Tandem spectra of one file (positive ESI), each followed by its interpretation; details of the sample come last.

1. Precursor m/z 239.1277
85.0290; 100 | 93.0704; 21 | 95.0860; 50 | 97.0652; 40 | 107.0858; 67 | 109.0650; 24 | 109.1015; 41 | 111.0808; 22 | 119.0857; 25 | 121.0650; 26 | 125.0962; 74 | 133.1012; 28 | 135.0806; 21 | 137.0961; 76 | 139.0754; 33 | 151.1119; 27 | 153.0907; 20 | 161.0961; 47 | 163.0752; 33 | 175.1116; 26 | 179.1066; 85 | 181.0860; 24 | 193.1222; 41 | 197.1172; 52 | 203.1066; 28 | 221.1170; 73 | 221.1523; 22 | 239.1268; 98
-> Unassigned. Eluted at 5.8 min.

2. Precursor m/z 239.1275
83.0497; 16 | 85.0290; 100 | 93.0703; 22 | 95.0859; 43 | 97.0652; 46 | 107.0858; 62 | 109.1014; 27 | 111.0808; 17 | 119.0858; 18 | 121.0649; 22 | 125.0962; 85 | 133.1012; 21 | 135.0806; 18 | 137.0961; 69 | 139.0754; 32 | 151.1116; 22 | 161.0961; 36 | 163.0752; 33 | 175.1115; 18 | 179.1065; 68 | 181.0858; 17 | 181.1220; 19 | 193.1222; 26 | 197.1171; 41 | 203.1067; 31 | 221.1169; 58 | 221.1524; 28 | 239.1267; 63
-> Unknown. Eluted at 5.9 min.

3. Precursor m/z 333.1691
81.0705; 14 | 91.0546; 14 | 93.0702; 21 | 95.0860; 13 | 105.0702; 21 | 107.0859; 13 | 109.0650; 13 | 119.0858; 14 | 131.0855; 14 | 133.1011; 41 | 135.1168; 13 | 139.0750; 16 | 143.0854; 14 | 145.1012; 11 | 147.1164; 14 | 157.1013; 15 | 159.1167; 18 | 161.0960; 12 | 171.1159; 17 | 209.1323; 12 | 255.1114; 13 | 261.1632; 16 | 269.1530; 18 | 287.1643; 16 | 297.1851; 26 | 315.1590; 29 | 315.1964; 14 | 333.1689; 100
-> The ion is C19H25O5+. (p = 1.00). Eluted at 6.0 min.
Peak assignments: 81.0705 C6H9+ | 91.0546 C7H7+ | 93.0702 C7H9+ | 95.0860 C7H11+ | 105.0702 C8H9+ | 107.0859 C8H11+ | 109.0650 C7H9O+ | 119.0858 C9H11+ | 131.0855 C10H11+ | 133.1011 C10H13+ | 135.1168 C10H15+ | 139.0750 C8H11O2+ | 143.0854 C11H11+ | 145.1012 C11H13+ | 147.1164 C11H15+ | 157.1013 C12H13+ | 159.1167 C12H15+ | 161.0960 C11H13O+ | 209.1323 C16H17+ | 287.1643 C18H23O3+ loss of CH2O2 | 315.1590 C19H23O4+ loss of H2O | 333.1689 precursor

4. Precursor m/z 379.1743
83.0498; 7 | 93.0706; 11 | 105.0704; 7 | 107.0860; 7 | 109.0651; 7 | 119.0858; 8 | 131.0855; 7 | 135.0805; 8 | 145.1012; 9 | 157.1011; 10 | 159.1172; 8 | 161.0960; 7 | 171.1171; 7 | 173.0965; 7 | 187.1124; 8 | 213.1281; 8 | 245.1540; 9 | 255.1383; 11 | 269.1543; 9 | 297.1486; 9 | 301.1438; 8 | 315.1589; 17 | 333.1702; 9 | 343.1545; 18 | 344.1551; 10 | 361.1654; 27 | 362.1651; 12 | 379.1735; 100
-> Unassigned. Eluted at 6.0 min.

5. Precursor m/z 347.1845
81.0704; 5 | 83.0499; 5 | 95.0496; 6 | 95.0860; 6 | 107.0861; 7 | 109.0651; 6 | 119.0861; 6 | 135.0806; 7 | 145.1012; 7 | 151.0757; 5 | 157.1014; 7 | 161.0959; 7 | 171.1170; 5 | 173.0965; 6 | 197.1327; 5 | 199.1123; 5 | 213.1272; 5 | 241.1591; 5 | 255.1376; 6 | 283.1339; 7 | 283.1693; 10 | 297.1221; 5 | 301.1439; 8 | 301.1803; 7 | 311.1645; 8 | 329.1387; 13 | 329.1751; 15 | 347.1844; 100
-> The ion is C20H27O5+. (p = 1.00). Eluted at 6.0 min.
Peak assignments: 81.0704 C6H9+ | 83.0499 C5H7O+ | 95.0496 C6H7O+ | 95.0860 C7H11+ | 107.0861 C8H11+ | 109.0651 C7H9O+ | 119.0861 C9H11+ | 135.0806 C9H11O+ | 145.1012 C11H13+ | 151.0757 C9H11O2+ | 157.1014 C12H13+ | 161.0959 C11H13O+ | 171.1170 C13H15+ | 173.0965 C12H13O+ | 197.1327 C15H17+ | 199.1123 C14H15O+ | 213.1272 C15H17O+ | 241.1591 C17H21O+ | 255.1376 C17H19O2+ loss of C3H8O3 | 283.1339 C18H19O3+ loss of C2H8O2 | 283.1693 C19H23O2+ loss of CH2O2 + H2O | 301.1439 C18H21O4+ loss of C2H6O | 301.1803 C19H25O3+ loss of CH2O2 | 311.1645 C20H23O3+ loss of 2 H2O | 329.1751 C20H25O4+ loss of H2O | 347.1844 precursor

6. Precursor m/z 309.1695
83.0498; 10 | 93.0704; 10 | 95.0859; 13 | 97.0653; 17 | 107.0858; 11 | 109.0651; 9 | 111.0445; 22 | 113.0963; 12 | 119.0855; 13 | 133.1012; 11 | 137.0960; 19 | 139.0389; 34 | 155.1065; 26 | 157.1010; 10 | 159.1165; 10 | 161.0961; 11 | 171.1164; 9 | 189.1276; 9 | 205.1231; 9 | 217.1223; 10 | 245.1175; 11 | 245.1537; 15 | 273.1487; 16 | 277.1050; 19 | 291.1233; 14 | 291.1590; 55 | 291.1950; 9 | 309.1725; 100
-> No confident match or formula. Eluted at 6.0 min.

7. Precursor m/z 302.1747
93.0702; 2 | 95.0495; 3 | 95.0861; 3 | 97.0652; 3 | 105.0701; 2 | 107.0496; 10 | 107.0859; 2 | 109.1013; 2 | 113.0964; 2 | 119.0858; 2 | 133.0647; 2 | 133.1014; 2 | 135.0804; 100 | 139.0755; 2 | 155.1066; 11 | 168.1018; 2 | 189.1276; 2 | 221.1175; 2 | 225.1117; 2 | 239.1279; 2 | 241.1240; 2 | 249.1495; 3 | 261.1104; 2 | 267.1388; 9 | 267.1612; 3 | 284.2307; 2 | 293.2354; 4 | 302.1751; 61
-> Likely formula C18H20O3 ([M+NH4]+, ion C18H24NO3+). (p = 0.86). Eluted at 6.1 min.
Peak assignments: 107.0496 C7H7O+ | 135.0804 C9H11O+ | 155.1066 C9H15O2+ | 267.1388 C18H19O2+ loss of H2O + NH3 | 302.1751 precursor

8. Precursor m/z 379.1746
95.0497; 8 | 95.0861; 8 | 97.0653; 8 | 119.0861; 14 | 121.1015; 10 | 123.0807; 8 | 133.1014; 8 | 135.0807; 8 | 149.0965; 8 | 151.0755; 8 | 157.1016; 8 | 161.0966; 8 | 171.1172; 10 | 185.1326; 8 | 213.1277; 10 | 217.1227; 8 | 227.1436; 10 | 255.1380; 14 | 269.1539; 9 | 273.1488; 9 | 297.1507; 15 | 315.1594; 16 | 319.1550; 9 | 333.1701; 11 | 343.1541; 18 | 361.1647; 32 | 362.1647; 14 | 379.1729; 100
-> Not annotated. Eluted at 6.1 min.

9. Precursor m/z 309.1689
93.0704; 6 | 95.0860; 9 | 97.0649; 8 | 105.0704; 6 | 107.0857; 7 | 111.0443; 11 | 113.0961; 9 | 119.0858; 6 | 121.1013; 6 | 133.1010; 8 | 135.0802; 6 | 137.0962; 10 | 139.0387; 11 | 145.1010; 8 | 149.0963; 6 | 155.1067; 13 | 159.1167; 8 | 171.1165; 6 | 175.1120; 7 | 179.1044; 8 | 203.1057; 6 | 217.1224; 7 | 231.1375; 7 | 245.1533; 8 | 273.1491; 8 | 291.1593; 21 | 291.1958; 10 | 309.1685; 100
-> The ion is C17H25O5+. (p = 0.99). Eluted at 6.1 min.
Peak assignments: 93.0704 C7H9+ | 95.0860 C7H11+ | 97.0649 C6H9O+ | 105.0704 C8H9+ | 107.0857 C8H11+ | 111.0443 C6H7O2+ | 113.0961 C7H13O+ | 119.0858 C9H11+ | 121.1013 C9H13+ | 133.1010 C10H13+ | 135.0802 C9H11O+ | 137.0962 C9H13O+ | 139.0387 C7H7O3+ | 145.1010 C11H13+ | 149.0963 C10H13O+ | 155.1067 C9H15O2+ | 159.1167 C12H15+ | 171.1165 C13H15+ | 175.1120 C12H15O+ | 217.1224 C14H17O2+ loss of C3H8O3 | 231.1375 C15H19O2+ loss of C2H6O3 | 245.1533 C16H21O2+ loss of CH2O2 + H2O | 273.1491 C17H21O3+ loss of 2 H2O | 291.1593 C17H23O4+ loss of H2O | 309.1685 precursor

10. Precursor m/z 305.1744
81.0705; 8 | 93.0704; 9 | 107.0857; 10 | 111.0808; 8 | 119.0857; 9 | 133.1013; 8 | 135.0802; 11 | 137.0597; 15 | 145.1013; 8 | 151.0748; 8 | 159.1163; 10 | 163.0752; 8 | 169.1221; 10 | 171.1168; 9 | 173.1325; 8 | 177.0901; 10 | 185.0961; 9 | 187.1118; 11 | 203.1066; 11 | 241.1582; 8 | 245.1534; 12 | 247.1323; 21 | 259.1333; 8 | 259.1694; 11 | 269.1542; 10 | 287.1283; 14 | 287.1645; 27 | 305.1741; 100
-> The ion is C18H25O4+. (p = 1.00). Eluted at 6.2 min.
Peak assignments: 81.0705 C6H9+ | 93.0704 C7H9+ | 107.0857 C8H11+ | 111.0808 C7H11O+ | 119.0857 C9H11+ | 133.1013 C10H13+ | 135.0802 C9H11O+ | 137.0597 C8H9O2+ | 145.1013 C11H13+ | 151.0748 C9H11O2+ | 159.1163 C12H15+ | 163.0752 C10H11O2+ | 169.1221 C10H17O2+ | 171.1168 C13H15+ | 173.1325 C13H17+ | 185.0961 C13H13O+ | 187.1118 C13H15O+ | 203.1066 C13H15O2+ | 241.1582 C17H21O+ loss of CH2O2 + H2O | 245.1534 C16H21O2+ loss of C2H4O2 | 259.1333 C16H19O3+ loss of C2H6O | 259.1694 C17H23O2+ loss of CH2O2 | 269.1542 C18H21O2+ loss of 2 H2O | 287.1645 C18H23O3+ loss of H2O | 305.1741 precursor

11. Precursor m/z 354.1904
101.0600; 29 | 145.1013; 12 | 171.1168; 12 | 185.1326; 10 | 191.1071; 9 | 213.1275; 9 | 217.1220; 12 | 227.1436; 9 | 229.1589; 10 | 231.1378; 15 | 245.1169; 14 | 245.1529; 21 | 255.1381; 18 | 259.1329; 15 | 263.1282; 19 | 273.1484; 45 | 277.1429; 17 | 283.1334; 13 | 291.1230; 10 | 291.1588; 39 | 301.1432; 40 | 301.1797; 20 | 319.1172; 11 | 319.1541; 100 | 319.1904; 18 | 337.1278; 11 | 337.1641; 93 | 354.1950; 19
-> Likely formula C18H24O6 ([M+NH4]+, ion C18H28NO6+). (p = 0.98). Eluted at 6.2 min.
Peak assignments: 101.0600 C5H9O2+ | 145.1013 C11H13+ | 171.1168 C13H15+ | 185.1326 C14H17+ | 191.1071 C12H15O2+ | 213.1275 C15H17O+ | 217.1220 C14H17O2+ | 227.1436 C16H19O+ | 229.1589 C16H21O+ | 231.1378 C15H19O2+ | 245.1169 C15H17O3+ | 255.1381 C17H19O2+ loss of CH9NO4 | 259.1329 C16H19O3+ loss of C2H9NO3 | 263.1282 C15H19O4+ loss of C3H9NO2 | 273.1484 C17H21O3+ loss of CH7NO3 | 283.1334 C18H19O3+ loss of H9NO3 | 291.1230 C16H19O5+ loss of C2H9NO | 291.1588 C17H23O4+ loss of CH5NO2 | 301.1432 C18H21O4+ loss of 2 H2O + NH3 | 319.1541 C18H23O5+ loss of H2O + NH3 | 354.1950 precursor

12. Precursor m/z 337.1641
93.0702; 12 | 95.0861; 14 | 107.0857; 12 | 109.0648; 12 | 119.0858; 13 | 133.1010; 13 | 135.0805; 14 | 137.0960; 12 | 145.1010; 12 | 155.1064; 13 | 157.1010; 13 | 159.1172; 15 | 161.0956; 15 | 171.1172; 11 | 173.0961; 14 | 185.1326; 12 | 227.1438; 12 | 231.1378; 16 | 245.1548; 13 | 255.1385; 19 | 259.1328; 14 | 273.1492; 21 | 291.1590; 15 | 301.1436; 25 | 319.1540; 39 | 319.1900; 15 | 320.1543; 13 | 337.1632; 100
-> Not annotated. Eluted at 6.2 min.

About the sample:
Source given for the study: environmental samples
Mass spectrometer: Q Exactive
Preparation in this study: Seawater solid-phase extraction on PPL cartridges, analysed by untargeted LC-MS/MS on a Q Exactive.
Material: coastal sea water DOM
Extract: PPL solid-phase extraction
Title: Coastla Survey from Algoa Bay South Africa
